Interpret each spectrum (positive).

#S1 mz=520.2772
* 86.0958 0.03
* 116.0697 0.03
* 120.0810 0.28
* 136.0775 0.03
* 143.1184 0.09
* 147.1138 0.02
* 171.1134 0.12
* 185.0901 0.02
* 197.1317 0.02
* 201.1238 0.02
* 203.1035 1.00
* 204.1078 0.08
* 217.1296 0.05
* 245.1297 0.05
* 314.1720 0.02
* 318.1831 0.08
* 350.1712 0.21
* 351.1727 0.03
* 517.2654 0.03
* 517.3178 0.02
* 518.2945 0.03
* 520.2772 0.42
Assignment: C25H38N5O7+; most likely C25H37N5O7 as [M+H]+. No structure assigned. Class: Polypeptides. Estimated probability 0.97. tR 2.5 min.
Peaks:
120.0810 C8H10N+
143.1184 C7H15N2O+
171.1134 C8H15N2O2+
203.1035 C8H15N2O4+
217.1296 C8H17N4O3+
245.1297 C14H17N2O2+
350.1712 C17H24N3O5+
520.2772 C25H38N5O7+ precursor

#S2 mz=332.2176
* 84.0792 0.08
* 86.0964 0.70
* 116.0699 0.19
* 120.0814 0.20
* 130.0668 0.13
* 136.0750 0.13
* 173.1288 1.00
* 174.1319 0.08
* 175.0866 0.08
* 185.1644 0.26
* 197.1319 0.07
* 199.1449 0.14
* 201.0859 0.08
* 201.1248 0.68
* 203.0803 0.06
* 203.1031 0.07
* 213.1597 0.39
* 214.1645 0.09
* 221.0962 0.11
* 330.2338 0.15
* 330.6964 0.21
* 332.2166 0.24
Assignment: C15H30N3O5+; most likely C15H29N3O5 as [M+H]+. No structure assigned. Estimated probability 0.92. tR 2.6 min.
Peaks:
86.0964 C5H12N+
116.0699 C5H10NO2+
120.0814 C8H10N+
136.0750 C8H10NO+
173.1288 C8H17N2O2+
175.0866 C10H11N2O+
185.1644 C10H21N2O+
199.1449 C10H19N2O2+
203.1031 C8H15N2O4+
213.1597 C11H21N2O2+
332.2166 C15H30N3O5+ precursor

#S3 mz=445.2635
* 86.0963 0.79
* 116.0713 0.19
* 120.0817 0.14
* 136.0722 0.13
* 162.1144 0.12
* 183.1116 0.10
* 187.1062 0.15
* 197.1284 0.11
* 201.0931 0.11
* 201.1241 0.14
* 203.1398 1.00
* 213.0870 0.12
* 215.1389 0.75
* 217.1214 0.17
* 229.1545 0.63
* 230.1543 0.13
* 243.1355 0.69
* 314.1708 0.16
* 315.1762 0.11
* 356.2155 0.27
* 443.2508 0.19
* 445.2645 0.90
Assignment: C20H37N4O7+; most likely C20H36N4O7 as [M+H]+. No structure assigned. Estimated probability 0.96. tR 2.6 min.
Peaks:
86.0963 C5H12N+
116.0713 C5H10NO2+
120.0817 C8H10N+
136.0722 C3H10N3O3+
162.1144 C10H14N2+•
197.1284 C10H17N2O2+
201.1241 C9H17N2O3+
203.1398 C9H19N2O3+
213.0870 C9H13N2O4+
215.1389 C10H19N2O3+
229.1545 C11H21N2O3+
230.1543 C15H20NO+
314.1708 C14H24N3O5+
445.2645 C20H37N4O7+ precursor

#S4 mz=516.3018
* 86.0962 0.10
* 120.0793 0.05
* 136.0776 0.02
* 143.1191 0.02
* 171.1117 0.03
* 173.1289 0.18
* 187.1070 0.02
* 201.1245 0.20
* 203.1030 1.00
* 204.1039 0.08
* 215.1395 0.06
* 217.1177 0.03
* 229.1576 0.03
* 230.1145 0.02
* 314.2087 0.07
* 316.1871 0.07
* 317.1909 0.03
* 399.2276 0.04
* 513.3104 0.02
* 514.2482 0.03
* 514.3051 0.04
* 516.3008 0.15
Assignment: C23H42N5O8+; most likely C23H41N5O8 as [M+H]+. No structure assigned. Class: Polypeptides. Estimated probability 0.96. tR 2.7 min.
Peaks:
86.0962 C5H12N+
173.1289 C8H17N2O2+
203.1030 C8H15N2O4+
215.1395 C10H19N2O3+
316.1871 C14H26N3O5+
516.3008 C23H42N5O8+ precursor

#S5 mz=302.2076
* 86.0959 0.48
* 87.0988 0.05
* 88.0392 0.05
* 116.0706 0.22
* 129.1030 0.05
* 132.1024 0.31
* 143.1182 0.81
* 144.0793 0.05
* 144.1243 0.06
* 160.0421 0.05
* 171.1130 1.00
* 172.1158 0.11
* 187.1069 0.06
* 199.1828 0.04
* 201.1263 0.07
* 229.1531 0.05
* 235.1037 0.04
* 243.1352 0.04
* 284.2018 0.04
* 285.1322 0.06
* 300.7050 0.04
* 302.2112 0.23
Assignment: C14H28N3O4+; most likely C14H27N3O4 as [M+H]+. No structure assigned. Estimated probability 0.96. tR 2.7 min.
Structure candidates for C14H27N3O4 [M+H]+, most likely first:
Gly-Leu-Ile, CCC(C)C(NC(=O)C(CC(C)C)NC(=O)CN)C(=O)O: 7%
Gly-Leu-Leu, CC(C)CC(NC(=O)C(CC(C)C)NC(=O)CN)C(=O)O: 5%
CC(C)CC(N)C(=O)NCC(=O)NC(CC(C)C)C(=O)O: 4%
Gly-Ile-Leu, CCC(C)C(NC(=O)CN)C(=O)NC(CC(C)C)C(=O)O: 4%
Gly-Ile-Ile, CCC(C)C(NC(=O)C(NC(=O)CN)C(C)CC)C(=O)O: 4%
other: 76%
Peaks:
86.0959 C5H12N+
88.0392 C3H6NO2+
116.0706 C5H10NO2+
129.1030 C6H13N2O+
132.1024 C6H14NO2+
143.1182 C7H15N2O+
171.1130 C8H15N2O2+
187.1069 C8H15N2O3+
302.2112 C14H28N3O4+ precursor

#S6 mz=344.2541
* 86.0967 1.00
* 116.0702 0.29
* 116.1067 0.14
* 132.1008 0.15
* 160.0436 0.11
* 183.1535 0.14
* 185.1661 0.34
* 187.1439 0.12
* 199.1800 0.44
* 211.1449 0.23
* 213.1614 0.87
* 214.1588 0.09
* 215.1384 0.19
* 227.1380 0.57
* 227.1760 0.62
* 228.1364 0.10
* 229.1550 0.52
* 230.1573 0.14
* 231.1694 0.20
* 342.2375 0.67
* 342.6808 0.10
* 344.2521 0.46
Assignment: C17H34N3O4+; most likely C17H33N3O4 as [M+H]+. No structure assigned. Estimated probability 0.96. tR 2.8 min.
Peaks:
86.0967 C5H12N+
116.0702 C5H10NO2+
116.1067 C6H14NO+
187.1439 C9H19N2O2+
199.1800 C11H23N2O+
211.1449 C11H19N2O2+
214.1588 C15H20N+
215.1384 C10H19N2O3+
227.1760 C12H23N2O2+
229.1550 C11H21N2O3+
231.1694 C11H23N2O3+
344.2521 C17H34N3O4+ precursor

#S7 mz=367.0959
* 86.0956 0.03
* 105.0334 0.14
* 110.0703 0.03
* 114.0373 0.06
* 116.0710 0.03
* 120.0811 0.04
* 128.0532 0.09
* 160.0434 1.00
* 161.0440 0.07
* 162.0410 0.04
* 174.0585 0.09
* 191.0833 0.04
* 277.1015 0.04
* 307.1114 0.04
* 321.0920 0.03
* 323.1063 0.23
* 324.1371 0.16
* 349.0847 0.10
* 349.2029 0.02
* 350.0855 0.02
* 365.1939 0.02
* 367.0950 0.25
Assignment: C16H19N2O6S+; most likely C16H18N2O6S as [M+H]+. No structure assigned. Estimated probability 0.95. tR 3.2 min.
Structure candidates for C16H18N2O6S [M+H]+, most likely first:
CC1(C)SC(C(NC(=O)C(=O)c2ccccc2)C(=O)O)NC1C(=O)O (in silico): 15%
CC1(C)SC(C(=O)C(NC(=O)c2ccccc2)C(=O)O)NC1C(=O)O (in silico): 6%
other: 79%
Peaks:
105.0334 C7H5O+
114.0373 C5H8NS+
120.0811 C8H10N+
128.0532 C6H10NS+
160.0434 C6H10NO2S+
174.0585 C7H12NO2S+
277.1015 C14H17N2O2S+
323.1063 C15H19N2O4S+
349.0847 C16H17N2O5S+
367.0950 C16H19N2O6S+ precursor

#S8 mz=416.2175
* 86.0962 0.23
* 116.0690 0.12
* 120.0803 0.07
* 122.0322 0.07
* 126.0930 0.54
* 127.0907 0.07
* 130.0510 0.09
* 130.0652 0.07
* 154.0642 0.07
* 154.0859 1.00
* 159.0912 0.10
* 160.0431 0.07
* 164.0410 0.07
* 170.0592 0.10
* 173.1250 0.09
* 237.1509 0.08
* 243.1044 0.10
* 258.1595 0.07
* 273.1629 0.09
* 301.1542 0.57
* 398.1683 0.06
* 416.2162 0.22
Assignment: C22H30N3O5+; most likely C22H29N3O5 as [M+H]+. No structure assigned. Estimated probability 0.91. tR 3.6 min.
Structure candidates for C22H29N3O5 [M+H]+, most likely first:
CCC(=O)N1CCCC1C(=O)NC(Cc1ccccc1)C(=O)N1CCCC1C(=O)O (in silico): 12%
other: 88%
Peaks:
86.0962 C5H12N+
120.0803 C8H10N+
130.0652 C9H8N+
154.0859 C8H12NO2+
159.0912 C10H11N2+
170.0592 C11H8NO+
258.1595 C15H20N3O+
273.1629 C21H21+
301.1542 C17H21N2O3+
416.2162 C22H30N3O5+ precursor

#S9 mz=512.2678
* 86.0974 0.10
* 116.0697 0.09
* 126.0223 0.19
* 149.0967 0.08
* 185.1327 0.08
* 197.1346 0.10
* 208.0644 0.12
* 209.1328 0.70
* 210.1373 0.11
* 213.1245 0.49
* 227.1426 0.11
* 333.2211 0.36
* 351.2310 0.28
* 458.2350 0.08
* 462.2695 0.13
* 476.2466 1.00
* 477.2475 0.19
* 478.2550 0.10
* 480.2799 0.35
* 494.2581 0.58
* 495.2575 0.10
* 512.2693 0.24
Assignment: The ion is C26H42NO7S+. Estimated probability 1.00. tR 3.6 min.
Peaks:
86.0974 C5H12N+
116.0697 C5H10NO2+
126.0223 C2H8NO3S+
149.0967 C10H13O+
185.1327 C14H17+
208.0644 C7H14NO4S+
209.1328 C16H17+
227.1426 C16H19O+
333.2211 C24H29O+
351.2310 C24H31O2+
458.2350 C26H36NO4S+
476.2466 C26H38NO5S+
494.2581 C26H40NO6S+
512.2693 C26H42NO7S+ precursor

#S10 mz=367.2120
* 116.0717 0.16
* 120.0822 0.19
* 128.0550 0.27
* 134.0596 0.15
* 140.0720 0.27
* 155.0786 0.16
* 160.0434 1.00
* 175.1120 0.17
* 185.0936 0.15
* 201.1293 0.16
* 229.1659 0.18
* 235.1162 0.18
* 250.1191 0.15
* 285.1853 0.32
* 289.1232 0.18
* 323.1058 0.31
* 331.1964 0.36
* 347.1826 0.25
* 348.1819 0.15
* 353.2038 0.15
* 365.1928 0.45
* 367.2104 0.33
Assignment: No confident match or formula. tR 3.9 min.

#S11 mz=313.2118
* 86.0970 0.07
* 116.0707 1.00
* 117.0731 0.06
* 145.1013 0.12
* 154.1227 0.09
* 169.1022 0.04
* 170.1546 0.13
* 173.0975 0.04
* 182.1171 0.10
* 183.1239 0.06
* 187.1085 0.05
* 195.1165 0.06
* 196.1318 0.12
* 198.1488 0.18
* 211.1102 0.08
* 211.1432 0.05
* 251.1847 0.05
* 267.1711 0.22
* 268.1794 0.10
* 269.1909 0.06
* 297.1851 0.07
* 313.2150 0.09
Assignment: C16H29N2O4+; most likely C16H28N2O4 as [M+H]+. No structure assigned. Class: Carboxylic acids and derivatives. Estimated probability 0.95. tR 4.0 min.
Peaks:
86.0970 C5H12N+
116.0707 C5H10NO2+
145.1013 C11H13+
154.1227 C9H16NO+
169.1022 C13H13+
170.1546 C10H20NO+
182.1171 C10H16NO2+
187.1085 C8H15N2O3+
195.1165 C15H15+
198.1488 C11H20NO2+
211.1432 C11H19N2O2+
267.1711 C14H23N2O3+
313.2150 C16H29N2O4+ precursor

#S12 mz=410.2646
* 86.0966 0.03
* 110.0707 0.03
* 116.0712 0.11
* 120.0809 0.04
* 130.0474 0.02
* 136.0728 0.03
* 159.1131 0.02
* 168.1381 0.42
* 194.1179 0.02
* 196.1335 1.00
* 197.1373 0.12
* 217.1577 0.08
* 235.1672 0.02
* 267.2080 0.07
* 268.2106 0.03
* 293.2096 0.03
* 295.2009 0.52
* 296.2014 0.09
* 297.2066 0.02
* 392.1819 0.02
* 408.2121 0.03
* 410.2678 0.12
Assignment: C21H36N3O5+; most likely C21H35N3O5 as [M+H]+. No structure assigned. Estimated probability 0.95. tR 4.2 min.
Peaks:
116.0712 C5H10NO2+
120.0809 C8H10N+
168.1381 C10H18NO+
196.1335 C11H18NO2+
267.2080 C15H27N2O2+
295.2009 C16H27N2O3+
410.2678 C21H36N3O5+ precursor

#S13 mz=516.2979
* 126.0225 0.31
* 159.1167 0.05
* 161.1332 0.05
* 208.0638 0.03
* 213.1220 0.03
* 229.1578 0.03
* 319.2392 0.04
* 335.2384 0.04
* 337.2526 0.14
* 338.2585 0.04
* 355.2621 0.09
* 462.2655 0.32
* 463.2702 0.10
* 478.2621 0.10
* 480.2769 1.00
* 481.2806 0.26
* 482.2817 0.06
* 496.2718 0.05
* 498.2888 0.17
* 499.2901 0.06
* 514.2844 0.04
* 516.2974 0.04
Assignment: Formula C26H45NO7S, ion [M+H]+. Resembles taurohyocholic acid (CC(CCC(=O)NCCS(=O)(=O)O)C1CCC2C3C(O)C(O)C4CC(O)CCC4(C)C3CCC12C) but not peak for peak; possibly an isomer. tR 4.2 min.
Peaks:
126.0225 C2H8NO3S+
337.2526 C24H33O+
355.2621 C24H35O2+
480.2769 C26H42NO5S+
498.2888 C26H44NO6S+
516.2974 C26H46NO7S+ precursor

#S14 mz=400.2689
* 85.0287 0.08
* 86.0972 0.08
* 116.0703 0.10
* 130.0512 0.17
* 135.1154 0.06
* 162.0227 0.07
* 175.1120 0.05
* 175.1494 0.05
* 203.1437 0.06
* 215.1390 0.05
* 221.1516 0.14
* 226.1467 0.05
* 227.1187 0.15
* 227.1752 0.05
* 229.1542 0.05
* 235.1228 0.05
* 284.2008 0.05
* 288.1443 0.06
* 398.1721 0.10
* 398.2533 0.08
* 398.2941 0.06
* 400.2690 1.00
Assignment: [M+H]+ of CAR 14:2;O2, C21H37NO6 (rule-based lipid annotation). tR 4.5 min.
Peaks:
85.0287 C4H5O2+
86.0972 C5H12N+
116.0703 C5H10NO2+
175.1120 C12H15O+
203.1437 C14H19O+
284.2008 C19H26NO+
288.1443 C13H22NO6+
400.2690 C21H38NO6+ precursor

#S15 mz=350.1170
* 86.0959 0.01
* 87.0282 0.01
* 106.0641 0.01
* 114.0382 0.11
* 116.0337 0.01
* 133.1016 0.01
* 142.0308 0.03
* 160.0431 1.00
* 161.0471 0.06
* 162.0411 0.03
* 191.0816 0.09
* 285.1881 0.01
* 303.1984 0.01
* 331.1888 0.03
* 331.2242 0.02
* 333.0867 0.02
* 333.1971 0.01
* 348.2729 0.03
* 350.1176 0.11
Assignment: C16H20N3O4S+; most likely C16H19N3O4S as [M+H]+. No structure assigned. Estimated probability 0.98. tR 4.5 min.
Structure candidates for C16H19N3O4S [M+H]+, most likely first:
Ampicillin, CC1(C)SC2C(NC(=O)C(N)c3ccccc3)C(=O)N2C1C(=O)O: 30%
CC1(C)SC(C2NC(=O)C(c3ccccc3)NC2=O)NC1C(=O)O: 13%
other: 57%
Peaks:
114.0382 C5H8NS+
160.0431 C6H10NO2S+
191.0816 C10H11N2O2+
350.1176 C16H20N3O4S+ precursor

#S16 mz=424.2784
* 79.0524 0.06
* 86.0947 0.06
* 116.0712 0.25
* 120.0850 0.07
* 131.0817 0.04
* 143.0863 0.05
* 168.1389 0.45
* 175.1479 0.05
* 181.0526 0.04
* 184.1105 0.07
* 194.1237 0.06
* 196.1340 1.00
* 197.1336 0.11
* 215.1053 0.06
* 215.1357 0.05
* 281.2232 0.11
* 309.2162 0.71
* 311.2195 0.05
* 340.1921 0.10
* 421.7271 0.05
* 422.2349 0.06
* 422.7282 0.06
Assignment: C22H38N3O5+; most likely C22H37N3O5 as [M+H]+. No structure assigned. Estimated probability 0.92. tR 4.6 min.
Peaks:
116.0712 C5H10NO2+
131.0817 C5H11N2O2+
143.0863 C11H11+
168.1389 C10H18NO+
175.1479 C13H19+
196.1340 C11H18NO2+
197.1336 C15H17+
281.2232 C16H29N2O2+
309.2162 C17H29N2O3+

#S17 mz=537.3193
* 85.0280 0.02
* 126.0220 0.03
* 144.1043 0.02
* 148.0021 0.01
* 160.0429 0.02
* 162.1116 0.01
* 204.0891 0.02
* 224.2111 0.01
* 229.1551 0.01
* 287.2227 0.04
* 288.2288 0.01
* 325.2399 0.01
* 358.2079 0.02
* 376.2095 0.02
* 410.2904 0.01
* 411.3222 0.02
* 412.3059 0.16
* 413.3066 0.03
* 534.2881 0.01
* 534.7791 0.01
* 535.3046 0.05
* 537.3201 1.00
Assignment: C25H49N2O8S+; most likely C25H48N2O8S as [M+H]+. No structure assigned. Estimated probability 0.91. tR 4.7 min.
Structure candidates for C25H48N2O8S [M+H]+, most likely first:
C[N+](C)(C)CC(CC(=O)[O-])OC(=O)CCCCCCCCCCCCCCC(=O)NCCS(=O)(=O)O (in silico): 19%
other: 81%
Peaks:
85.0280 C4H5O2+
126.0220 C2H8NO3S+
160.0429 C6H10NO2S+
162.1116 C7H16NO3+
204.0891 C11H12N2O2+•
229.1551 C11H21N2O3+
287.2227 C16H31O4+
410.2904 C23H40NO5+
411.3222 C23H43N2O4+
412.3059 C23H42NO5+
537.3201 C25H49N2O8S+ precursor

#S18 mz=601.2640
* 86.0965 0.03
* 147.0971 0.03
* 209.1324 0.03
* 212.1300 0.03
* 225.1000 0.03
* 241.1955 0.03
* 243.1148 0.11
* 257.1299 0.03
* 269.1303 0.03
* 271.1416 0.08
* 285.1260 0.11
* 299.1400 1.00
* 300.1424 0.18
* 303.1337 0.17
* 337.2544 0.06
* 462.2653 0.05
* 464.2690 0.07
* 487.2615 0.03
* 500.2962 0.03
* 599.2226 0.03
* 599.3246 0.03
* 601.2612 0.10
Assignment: C33H37N4O7+; most likely C33H36N4O7 as [M+H]+. No structure assigned. Estimated probability 0.90. tR 5.1 min.
Peaks:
285.1260 C19H15N3+•
299.1400 C17H19N2O3+
303.1337 C16H19N2O4+
464.2690 C31H34N3O+
601.2612 C33H37N4O7+ precursor

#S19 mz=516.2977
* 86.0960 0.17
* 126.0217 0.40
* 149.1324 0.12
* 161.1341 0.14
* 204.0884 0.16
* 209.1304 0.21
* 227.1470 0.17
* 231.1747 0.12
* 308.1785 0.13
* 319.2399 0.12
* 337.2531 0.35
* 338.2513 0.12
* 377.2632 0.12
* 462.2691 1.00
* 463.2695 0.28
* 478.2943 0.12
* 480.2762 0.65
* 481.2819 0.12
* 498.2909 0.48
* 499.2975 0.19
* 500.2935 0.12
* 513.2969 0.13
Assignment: The ion is C26H46NO7S+. Estimated probability 1.00. tR 5.4 min.
Structure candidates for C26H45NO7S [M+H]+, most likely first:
taurohyocholic acid, CC(CCC(=O)NCCS(=O)(=O)O)C1CCC2C3C(O)C(O)C4CC(O)CCC4(C)C3CCC12C: 10%
CC(CCC(=O)NCCS(=O)(=O)O)C1CCC2C3(O)CCC4CC(O)CCC4(C)C3CC(O)C12C: 5%
other: 85%
Peaks:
86.0960 C5H12N+
126.0217 C2H8NO3S+
149.1324 C11H17+
227.1470 C13H23OS+
231.1747 C16H23O+
337.2531 C24H33O+
338.2513 C20H36NOS+
462.2691 C26H40NO4S+
480.2762 C26H42NO5S+
498.2909 C26H44NO6S+
499.2975 C26H45NO6S+•

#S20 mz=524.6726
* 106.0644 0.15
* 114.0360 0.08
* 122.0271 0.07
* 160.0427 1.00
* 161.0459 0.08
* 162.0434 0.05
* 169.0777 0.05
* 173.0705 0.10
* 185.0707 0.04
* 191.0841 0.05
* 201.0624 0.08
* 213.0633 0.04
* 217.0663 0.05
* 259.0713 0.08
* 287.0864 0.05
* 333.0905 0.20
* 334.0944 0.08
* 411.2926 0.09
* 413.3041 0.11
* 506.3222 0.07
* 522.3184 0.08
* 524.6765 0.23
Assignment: Not annotated. tR 5.5 min.

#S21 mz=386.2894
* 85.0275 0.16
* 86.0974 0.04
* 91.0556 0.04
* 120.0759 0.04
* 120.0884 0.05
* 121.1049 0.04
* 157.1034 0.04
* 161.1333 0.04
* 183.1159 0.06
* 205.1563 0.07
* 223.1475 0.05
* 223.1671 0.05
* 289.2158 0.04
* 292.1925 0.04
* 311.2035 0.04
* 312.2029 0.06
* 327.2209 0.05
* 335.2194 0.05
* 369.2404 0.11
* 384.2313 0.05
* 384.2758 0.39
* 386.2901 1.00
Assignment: Lipid: CAR 14:1;O (C21H39NO5, [M+H]+). tR 5.7 min.
Peaks:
85.0275 C4H5O2+
86.0974 C5H12N+
161.1333 C12H17+
289.2158 C19H29O2+
386.2901 C21H40NO5+ precursor

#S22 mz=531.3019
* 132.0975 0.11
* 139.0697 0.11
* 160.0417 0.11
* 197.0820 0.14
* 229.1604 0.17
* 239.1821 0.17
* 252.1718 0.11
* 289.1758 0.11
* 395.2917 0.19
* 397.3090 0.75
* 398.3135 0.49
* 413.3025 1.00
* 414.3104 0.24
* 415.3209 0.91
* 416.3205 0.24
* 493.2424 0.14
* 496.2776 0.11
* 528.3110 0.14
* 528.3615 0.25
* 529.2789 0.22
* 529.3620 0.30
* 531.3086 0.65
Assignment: No annotation. tR 5.7 min.

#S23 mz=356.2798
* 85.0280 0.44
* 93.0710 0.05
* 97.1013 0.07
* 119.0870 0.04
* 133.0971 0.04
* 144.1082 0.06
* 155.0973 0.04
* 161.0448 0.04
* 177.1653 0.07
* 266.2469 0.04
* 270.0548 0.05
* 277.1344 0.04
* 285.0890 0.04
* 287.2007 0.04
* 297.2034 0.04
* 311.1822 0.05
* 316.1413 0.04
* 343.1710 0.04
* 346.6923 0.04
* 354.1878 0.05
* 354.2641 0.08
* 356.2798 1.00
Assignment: The ion is C20H38NO4+. Estimated probability 0.92. tR 6.0 min.
Peaks:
85.0280 C4H5O2+
97.1013 C7H13+
266.2469 C17H32NO+
356.2798 C20H38NO4+ precursor

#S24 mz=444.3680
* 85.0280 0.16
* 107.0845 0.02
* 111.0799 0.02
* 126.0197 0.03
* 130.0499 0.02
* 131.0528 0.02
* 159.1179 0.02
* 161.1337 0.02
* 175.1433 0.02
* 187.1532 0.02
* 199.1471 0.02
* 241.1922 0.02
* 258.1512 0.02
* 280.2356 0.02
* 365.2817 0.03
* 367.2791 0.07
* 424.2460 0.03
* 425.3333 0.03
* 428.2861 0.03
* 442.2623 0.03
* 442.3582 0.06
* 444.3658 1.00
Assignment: acylcarnitine; CAR 18:0;O; C25H49NO5; [M+H]+. tR 6.5 min.
Peaks:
85.0280 C4H5O2+
111.0799 C7H11O+
130.0499 C5H8NO3+
159.1179 C12H15+
444.3658 C25H50NO5+ precursor

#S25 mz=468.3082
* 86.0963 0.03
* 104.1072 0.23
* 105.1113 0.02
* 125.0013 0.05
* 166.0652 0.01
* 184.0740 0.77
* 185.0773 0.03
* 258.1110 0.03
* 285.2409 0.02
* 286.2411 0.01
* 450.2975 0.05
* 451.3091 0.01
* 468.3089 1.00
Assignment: Fragments are those of a lysophosphatidylcholine. Mass fits LPC 14:0, C22H46NO7P, as [M+H]+. tR 6.6 min.
Peaks:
104.1072 C5H14NO+
184.0740 C5H15NO4P+
450.2975 C22H45NO6P+
468.3089 C22H47NO7P+ precursor

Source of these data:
Source: Mus musculus
Mass spectrometer: maXis
Preparation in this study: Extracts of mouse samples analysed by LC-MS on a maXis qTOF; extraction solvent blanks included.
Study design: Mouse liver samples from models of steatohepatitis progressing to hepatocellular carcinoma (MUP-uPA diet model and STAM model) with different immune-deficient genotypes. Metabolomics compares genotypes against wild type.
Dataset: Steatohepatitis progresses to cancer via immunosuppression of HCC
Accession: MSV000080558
